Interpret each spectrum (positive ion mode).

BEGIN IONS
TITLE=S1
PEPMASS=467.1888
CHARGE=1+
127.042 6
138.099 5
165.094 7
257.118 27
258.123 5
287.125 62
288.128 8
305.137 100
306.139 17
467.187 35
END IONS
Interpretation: Ion C21H32NaO10+, likely [M+Na]+ of C21H32O10; structure open. (p = 0.95). Retention 2.5 min.
Annotated peaks: 467.187 = C21H32NaO10+ precursor; 305.137 = C15H22NaO5+; 287.125 = C15H20NaO4+

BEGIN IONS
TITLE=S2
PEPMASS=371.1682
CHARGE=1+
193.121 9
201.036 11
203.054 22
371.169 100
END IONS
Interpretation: Composition C16H28NaO8+; not identified further. (p = 0.98). Retention 2.6 min.
Annotated peaks: 371.169 = C16H28NaO8+ precursor; 203.054 = C6H12NaO6+; 193.121 = C10H18NaO2+

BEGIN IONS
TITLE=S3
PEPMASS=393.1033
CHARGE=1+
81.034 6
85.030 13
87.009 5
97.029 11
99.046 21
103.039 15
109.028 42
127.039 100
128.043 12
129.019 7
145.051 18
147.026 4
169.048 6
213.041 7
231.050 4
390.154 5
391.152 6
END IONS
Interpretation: Composition C15H21O12+; not identified further. (p = 0.98). Retention 2.6 min.
Annotated peaks: 231.050 = C9H11O7+; 213.041 = C9H9O6+; 129.019 = C5H5O4+; 127.039 = C6H7O3+; 109.028 = C6H5O2+; 103.039 = C4H7O3+; 97.029 = C5H5O2+; 87.009 = C3H3O3+; 81.034 = C5H5O+

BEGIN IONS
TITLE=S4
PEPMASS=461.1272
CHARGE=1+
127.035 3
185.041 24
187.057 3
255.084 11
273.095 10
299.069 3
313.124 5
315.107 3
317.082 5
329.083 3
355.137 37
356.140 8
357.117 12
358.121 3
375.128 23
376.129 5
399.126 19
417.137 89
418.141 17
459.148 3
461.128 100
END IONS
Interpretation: Ion C17H26NaO13+, likely [M+Na]+ of C17H26O13; structure open. (p = 0.98). Retention 2.6 min.
Annotated peaks: 461.128 = C17H26NaO13+ precursor; 417.137 = C16H26NaO11+; 399.126 = C16H24NaO10+; 375.128 = C14H24NaO10+; 357.117 = C14H22NaO9+; 355.137 = C15H24NaO8+; 273.095 = C10H18NaO7+; 255.084 = C10H16NaO6+

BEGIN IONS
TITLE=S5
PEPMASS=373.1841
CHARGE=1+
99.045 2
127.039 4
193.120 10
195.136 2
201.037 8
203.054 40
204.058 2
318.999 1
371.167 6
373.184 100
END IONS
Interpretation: Ion C16H30NaO8+, likely [M+Na]+ of C16H30O8; structure open. (p = 0.97). Retention 2.7 min.
Annotated peaks: 373.184 = C16H30NaO8+ precursor; 203.054 = C6H12NaO6+; 201.037 = C6H10NaO6+; 195.136 = C10H20NaO2+; 193.120 = C10H18NaO2+; 127.039 = C6H7O3+; 99.045 = C5H7O2+

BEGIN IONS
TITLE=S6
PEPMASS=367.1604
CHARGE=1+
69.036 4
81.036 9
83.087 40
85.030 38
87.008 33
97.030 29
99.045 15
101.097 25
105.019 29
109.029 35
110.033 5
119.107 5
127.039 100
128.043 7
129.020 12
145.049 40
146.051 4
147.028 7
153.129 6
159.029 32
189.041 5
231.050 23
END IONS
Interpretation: Ion C15H27O10+, likely [M+H]+ of C15H26O10; structure open. Class: Fatty Acyls. (p = 1.00). Retention 2.7 min.
Annotated peaks: 159.029 = C6H7O5+; 153.129 = C10H17O+; 145.049 = C6H9O4+; 127.039 = C6H7O3+; 119.107 = C6H15O2+; 109.029 = C6H5O2+; 105.019 = C3H5O4+; 101.097 = C6H13O+; 99.045 = C5H7O2+; 87.008 = C3H3O3+; 83.087 = C6H11+

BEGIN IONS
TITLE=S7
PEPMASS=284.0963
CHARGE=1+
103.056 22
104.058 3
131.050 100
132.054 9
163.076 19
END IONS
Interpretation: Composition C13H18NO4S+; not identified further. Class: Carboxylic acids and derivatives. (p = 1.00). Retention 2.8 min.
Annotated peaks: 163.076 = C10H11O2+; 131.050 = C9H7O+

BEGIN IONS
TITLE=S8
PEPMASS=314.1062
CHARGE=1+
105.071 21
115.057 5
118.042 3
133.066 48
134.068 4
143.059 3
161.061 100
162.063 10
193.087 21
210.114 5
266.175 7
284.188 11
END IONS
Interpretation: Composition C14H20NO5S+; not identified further. (p = 0.99). Retention 3.1 min.
Annotated peaks: 210.114 = C11H16NO3+; 193.087 = C11H13O3+; 161.061 = C10H9O2+; 133.066 = C9H9O+; 115.057 = C6H11S+; 105.071 = C8H9+

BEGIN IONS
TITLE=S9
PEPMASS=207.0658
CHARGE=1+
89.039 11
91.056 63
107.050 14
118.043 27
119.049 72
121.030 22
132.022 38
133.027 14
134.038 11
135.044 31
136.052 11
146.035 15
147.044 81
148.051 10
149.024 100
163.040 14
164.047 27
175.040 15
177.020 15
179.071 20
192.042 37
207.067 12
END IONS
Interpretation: Composition C11H11O4+; not identified further. Class: Cinnamic acids and derivatives. (p = 1.00). Retention 3.1 min.
Annotated peaks: 207.067 = C11H11O4+ precursor; 192.042 = C10H8O4+•; 179.071 = C10H11O3+; 175.040 = C10H7O3+; 164.047 = C9H8O3+•; 163.040 = C9H7O3+; 149.024 = C8H5O3+; 147.044 = C9H7O2+; 136.052 = C8H8O2+•; 135.044 = C8H7O2+; 119.049 = C8H7O+; 107.050 = C7H7O+; 89.039 = C7H5+

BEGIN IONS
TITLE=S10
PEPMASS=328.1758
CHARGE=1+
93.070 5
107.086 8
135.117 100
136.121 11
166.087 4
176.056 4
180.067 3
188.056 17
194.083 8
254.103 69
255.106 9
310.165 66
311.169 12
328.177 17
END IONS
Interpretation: Ion C16H26NO6+, likely [M+H]+ of C16H25NO6; structure open. (p = 0.87). Retention 3.1 min.
Annotated peaks: 328.177 = C16H26NO6+ precursor; 310.165 = C16H24NO5+; 254.103 = C12H16NO5+; 188.056 = C7H10NO5+; 176.056 = C6H10NO5+; 166.087 = C9H12NO2+; 135.117 = C10H15+; 107.086 = C8H11+; 93.070 = C7H9+

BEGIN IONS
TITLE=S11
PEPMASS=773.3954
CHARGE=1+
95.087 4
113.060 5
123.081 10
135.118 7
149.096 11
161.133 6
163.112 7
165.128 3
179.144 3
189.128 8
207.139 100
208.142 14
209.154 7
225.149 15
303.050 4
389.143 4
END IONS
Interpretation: Composition C38H61O16+; not identified further. (p = 0.98). Retention 3.1 min.
Annotated peaks: 225.149 = C13H21O3+; 209.154 = C13H21O2+; 207.139 = C13H19O2+; 189.128 = C13H17O+; 163.112 = C11H15O+; 161.133 = C12H17+; 149.096 = C10H13O+; 135.118 = C10H15+; 123.081 = C8H11O+; 113.060 = C6H9O2+
Ranked candidates for C19H30O8 [2M+H]+: CC1=C(C=CC(C)O)C(C)(C)CC(OC2OC(CO)C(O)C(O)C2O)C1=O (in silico): 13%; Apocynoside I, CC(O)C=CC1C(COC2OC(CO)C(O)C(O)C2O)=CC(=O)CC1(C)C: 5%; CC1=CC(=O)CC(C)(C)C1=CC(O)C(C)OC1OC(CO)C(O)C(O)C1O: 4%; CC1=C(C=CC(C)OC2OC(CO)C(O)C(O)C2O)C(C)(C)CC(O)C1=O: 4%; other: 74%

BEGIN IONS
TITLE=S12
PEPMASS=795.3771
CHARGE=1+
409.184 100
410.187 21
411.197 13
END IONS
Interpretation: Composition C38H60NaO16+; not identified further. This ion alone may not settle the call. (p = 0.94). Retention 3.1 min.
Annotated peaks: 411.197 = C28H27O3+; 409.184 = C19H30NaO8+

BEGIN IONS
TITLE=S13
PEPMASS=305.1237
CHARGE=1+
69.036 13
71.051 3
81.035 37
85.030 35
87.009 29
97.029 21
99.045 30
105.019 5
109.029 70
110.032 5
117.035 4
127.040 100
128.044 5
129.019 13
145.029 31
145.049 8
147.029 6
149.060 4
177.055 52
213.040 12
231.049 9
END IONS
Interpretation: Composition C13H21O8+; not identified further. (p = 0.99). Retention 3.2 min.
Annotated peaks: 177.055 = C10H9O3+; 149.060 = C9H9O2+; 147.029 = C5H7O5+; 145.049 = C6H9O4+; 145.029 = C9H5O2+; 129.019 = C5H5O4+; 127.040 = C6H7O3+; 117.035 = C8H5O+; 109.029 = C6H5O2+; 105.019 = C3H5O4+; 99.045 = C5H7O2+; 97.029 = C5H5O2+

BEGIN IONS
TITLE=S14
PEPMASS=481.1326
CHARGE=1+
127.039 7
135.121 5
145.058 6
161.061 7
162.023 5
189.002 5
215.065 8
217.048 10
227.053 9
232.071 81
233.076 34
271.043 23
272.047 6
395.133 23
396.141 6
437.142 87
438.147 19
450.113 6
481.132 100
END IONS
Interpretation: Ion C20H26NaO12+, likely [M+Na]+ of C20H26O12; structure open. Class: Organooxygen compounds. (p = 0.96). Retention 3.3 min.
Annotated peaks: 481.132 = C20H26NaO12+ precursor; 437.142 = C19H26NaO10+; 395.133 = C17H24NaO9+; 271.043 = C9H12NaO8+; 232.071 = C11H13NaO4+•; 227.053 = C8H12NaO6+; 217.048 = C10H10NaO4+; 189.002 = C4H6NaO7+; 161.061 = C10H9O2+; 127.039 = C6H7O3+
Ranked candidates for C20H26O12 [M+Na]+: COc1cc(C=CCO)cc(OC)c1OC1OC(COC(=O)CC(=O)O)C(O)C(O)C1O (in silico): 20%; other: 80%

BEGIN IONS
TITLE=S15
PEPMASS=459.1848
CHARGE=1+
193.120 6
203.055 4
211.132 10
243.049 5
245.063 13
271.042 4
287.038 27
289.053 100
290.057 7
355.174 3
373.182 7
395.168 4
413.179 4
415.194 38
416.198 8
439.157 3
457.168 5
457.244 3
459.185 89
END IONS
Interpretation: Ion C19H32NaO11+, likely [M+Na]+ of C19H32O11; structure open. (p = 0.95). Retention 3.4 min.
Annotated peaks: 459.185 = C19H32NaO11+ precursor; 415.194 = C18H32NaO9+; 413.179 = C18H30NaO9+; 289.053 = C9H14NaO9+; 287.038 = C9H12NaO9+; 245.063 = C8H14NaO7+; 211.132 = C10H20NaO3+; 193.120 = C10H18NaO2+

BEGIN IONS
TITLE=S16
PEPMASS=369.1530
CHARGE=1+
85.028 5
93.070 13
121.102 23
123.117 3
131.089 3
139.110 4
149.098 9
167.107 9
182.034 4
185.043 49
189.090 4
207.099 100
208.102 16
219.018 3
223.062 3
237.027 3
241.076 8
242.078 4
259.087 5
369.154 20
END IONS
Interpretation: Formula C16H26O8, ion [M+Na]+. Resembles [(2S,3R,4S,5S,6R)-3,4,5-trihydroxy-6-(hydroxymethyl)oxan-2-yl] (2E,6E)-8-hydroxy-2,6-dimethylocta-2,6-dienoate (OC1C(CO)OC(OC(=O)C(C)=CCCC(C)=CCO)C(O)C1O) but not peak for peak; possibly an isomer. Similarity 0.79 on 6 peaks. Retention 3.5 min.
Annotated peaks: 369.154 = C16H26NaO8+ precursor; 207.099 = C10H16NaO3+; 189.090 = C10H14NaO2+; 185.043 = C6H10NaO5+; 139.110 = C7H16NaO+; 121.102 = C9H13+; 93.070 = C7H9+

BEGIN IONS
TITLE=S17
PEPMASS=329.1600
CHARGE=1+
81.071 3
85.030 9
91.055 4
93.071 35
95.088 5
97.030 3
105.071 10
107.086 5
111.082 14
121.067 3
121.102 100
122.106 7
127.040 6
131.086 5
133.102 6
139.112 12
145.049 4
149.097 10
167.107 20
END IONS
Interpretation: Composition C16H25O7+; not identified further. (p = 1.00). Retention 3.5 min.
Annotated peaks: 167.107 = C10H15O2+; 149.097 = C10H13O+; 139.112 = C9H15O+; 133.102 = C10H13+; 131.086 = C10H11+; 127.040 = C6H7O3+; 121.102 = C9H13+; 107.086 = C8H11+; 105.071 = C8H9+; 93.071 = C7H9+; 91.055 = C7H7+

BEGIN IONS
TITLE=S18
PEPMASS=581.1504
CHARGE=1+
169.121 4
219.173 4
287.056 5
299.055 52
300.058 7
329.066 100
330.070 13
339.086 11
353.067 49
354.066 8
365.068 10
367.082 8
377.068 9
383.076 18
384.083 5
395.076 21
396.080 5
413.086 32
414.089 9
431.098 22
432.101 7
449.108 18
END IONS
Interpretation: Composition C26H29O15+; not identified further. Class: Flavonoids. (p = 1.00). Retention 3.5 min.
Annotated peaks: 449.108 = C21H21O11+; 431.098 = C21H19O10+; 383.076 = C20H15O8+; 367.082 = C20H15O7+; 353.067 = C19H13O7+; 329.066 = C17H13O7+; 299.055 = C16H11O6+; 287.056 = C15H11O6+

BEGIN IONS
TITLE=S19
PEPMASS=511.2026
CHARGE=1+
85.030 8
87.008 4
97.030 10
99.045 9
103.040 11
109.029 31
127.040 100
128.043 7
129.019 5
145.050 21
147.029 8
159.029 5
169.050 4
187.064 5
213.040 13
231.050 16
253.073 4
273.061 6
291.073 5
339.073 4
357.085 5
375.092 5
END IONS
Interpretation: Ion C21H35O14+, likely [M+H]+ of C21H34O14; structure open. (p = 0.96). Retention 3.5 min.
Annotated peaks: 291.073 = C11H15O9+; 273.061 = C11H13O8+; 231.050 = C9H11O7+; 213.040 = C9H9O6+; 169.050 = C8H9O4+; 159.029 = C6H7O5+; 147.029 = C5H7O5+; 145.050 = C6H9O4+; 129.019 = C5H5O4+; 127.040 = C6H7O3+; 109.029 = C6H5O2+; 103.040 = C4H7O3+; 99.045 = C5H7O2+; 97.030 = C5H5O2+; 87.008 = C3H3O3+; 85.030 = C4H5O2+

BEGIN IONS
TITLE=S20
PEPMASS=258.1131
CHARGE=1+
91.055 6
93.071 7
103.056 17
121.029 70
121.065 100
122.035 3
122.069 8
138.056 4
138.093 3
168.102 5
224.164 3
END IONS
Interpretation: Composition C15H16NO3+; not identified further. (p = 1.00). Retention 3.6 min.
Annotated peaks: 138.056 = C7H8NO2+; 121.065 = C8H9O+; 121.029 = C7H5O2+; 91.055 = C7H7+

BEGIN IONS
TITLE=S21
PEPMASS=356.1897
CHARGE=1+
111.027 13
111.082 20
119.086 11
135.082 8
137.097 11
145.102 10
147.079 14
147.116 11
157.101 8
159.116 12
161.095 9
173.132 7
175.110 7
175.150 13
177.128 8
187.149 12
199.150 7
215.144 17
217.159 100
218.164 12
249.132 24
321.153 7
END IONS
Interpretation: Composition C18H30NO4S+; not identified further. (p = 0.93). Retention 3.6 min.
Annotated peaks: 321.153 = C18H25O3S+; 249.132 = C15H21OS+; 217.159 = C15H21O+; 215.144 = C15H19O+; 199.150 = C15H19+; 187.149 = C14H19+; 177.128 = C12H17O+; 157.101 = C12H13+; 145.102 = C11H13+; 137.097 = C9H13O+; 135.082 = C9H11O+; 119.086 = C9H11+; 111.027 = C6H7S+

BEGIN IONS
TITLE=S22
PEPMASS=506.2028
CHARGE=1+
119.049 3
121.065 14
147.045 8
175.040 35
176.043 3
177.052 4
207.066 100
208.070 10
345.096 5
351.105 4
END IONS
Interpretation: Composition C25H32NO10+; not identified further. (p = 0.98). Retention 3.7 min.
Annotated peaks: 207.066 = C11H11O4+; 175.040 = C10H7O3+; 147.045 = C9H7O2+; 121.065 = C8H9O+

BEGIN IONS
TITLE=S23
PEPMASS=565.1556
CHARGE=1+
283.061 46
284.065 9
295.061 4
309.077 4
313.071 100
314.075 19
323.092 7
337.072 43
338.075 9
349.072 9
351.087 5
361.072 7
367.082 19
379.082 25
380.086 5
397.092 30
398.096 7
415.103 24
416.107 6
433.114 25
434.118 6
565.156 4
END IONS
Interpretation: Ion C26H29O14+, likely [M+H]+ of C26H28O14; structure open. (p = 0.94). Retention 3.7 min.
Annotated peaks: 565.156 = C26H29O14+ precursor; 433.114 = C21H21O10+; 415.103 = C21H19O9+; 397.092 = C21H17O8+; 367.082 = C20H15O7+; 351.087 = C20H15O6+; 337.072 = C19H13O6+; 323.092 = C19H15O5+; 313.071 = C17H13O6+; 309.077 = C18H13O5+; 295.061 = C17H11O5+; 283.061 = C16H11O5+
Ranked candidates for C26H28O14 [M+H]+: O=c1cc(-c2ccc(O)cc2)oc2c(C3OC(CO)C(O)C(O)C3OC3OCC(O)C(O)C3O)c(O)cc(O)c12: 34%; Isovitexin 2''-O-arabinoside, O=c1cc(-c2ccc(O)cc2)oc2cc(O)c(C3OC(CO)C(O)C(O)C3OC3OCC(O)C(O)C3O)c(O)c12: 13%; other: 53%

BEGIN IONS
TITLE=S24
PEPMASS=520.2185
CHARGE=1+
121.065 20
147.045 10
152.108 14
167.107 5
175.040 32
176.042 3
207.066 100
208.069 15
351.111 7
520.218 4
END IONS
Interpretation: Ion C26H34NO10+, likely [M+H]+ of C26H33NO10; structure open. Class: Cinnamic acids and derivatives. (p = 0.97). Retention 3.7 min.
Annotated peaks: 520.218 = C26H34NO10+ precursor; 207.066 = C11H11O4+; 175.040 = C10H7O3+; 167.107 = C10H15O2+; 152.108 = C9H14NO+; 147.045 = C9H7O2+; 121.065 = C8H9O+
Ranked candidates for C26H33NO10 [M+H]+: CNCCc1ccc(OC2OC(COC(=O)C=Cc3cc(OC)c(O)c(OC)c3)C(O)C(O)C2O)cc1 (in silico): 21%; other: 79%

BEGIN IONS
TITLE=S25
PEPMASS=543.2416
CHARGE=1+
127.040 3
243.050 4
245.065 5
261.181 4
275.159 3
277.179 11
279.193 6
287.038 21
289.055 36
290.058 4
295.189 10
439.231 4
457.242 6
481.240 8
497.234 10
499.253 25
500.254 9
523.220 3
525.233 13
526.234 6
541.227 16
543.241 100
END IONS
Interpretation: Ion C24H40NaO12+, likely [M+Na]+ of C24H40O12; structure open. (p = 0.96). Retention 3.7 min.
Annotated peaks: 543.241 = C24H40NaO12+ precursor; 525.233 = C24H38NaO11+; 499.253 = C23H40NaO10+; 457.242 = C21H38NaO9+; 439.231 = C21H36NaO8+; 295.189 = C15H28NaO4+; 289.055 = C9H14NaO9+; 287.038 = C9H12NaO9+; 277.179 = C15H26NaO3+; 245.065 = C8H14NaO7+; 243.050 = C10H11O7+; 127.040 = C6H7O3+

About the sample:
Source given for the study: food metagenome
Acquired on: maXis
Preparation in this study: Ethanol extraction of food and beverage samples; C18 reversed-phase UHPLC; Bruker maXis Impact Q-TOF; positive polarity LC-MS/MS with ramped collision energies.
Extract: ethanol
Material: food and beverage
Method: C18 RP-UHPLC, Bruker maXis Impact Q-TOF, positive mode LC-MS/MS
Dataset: Global Foodomics dataset 3500
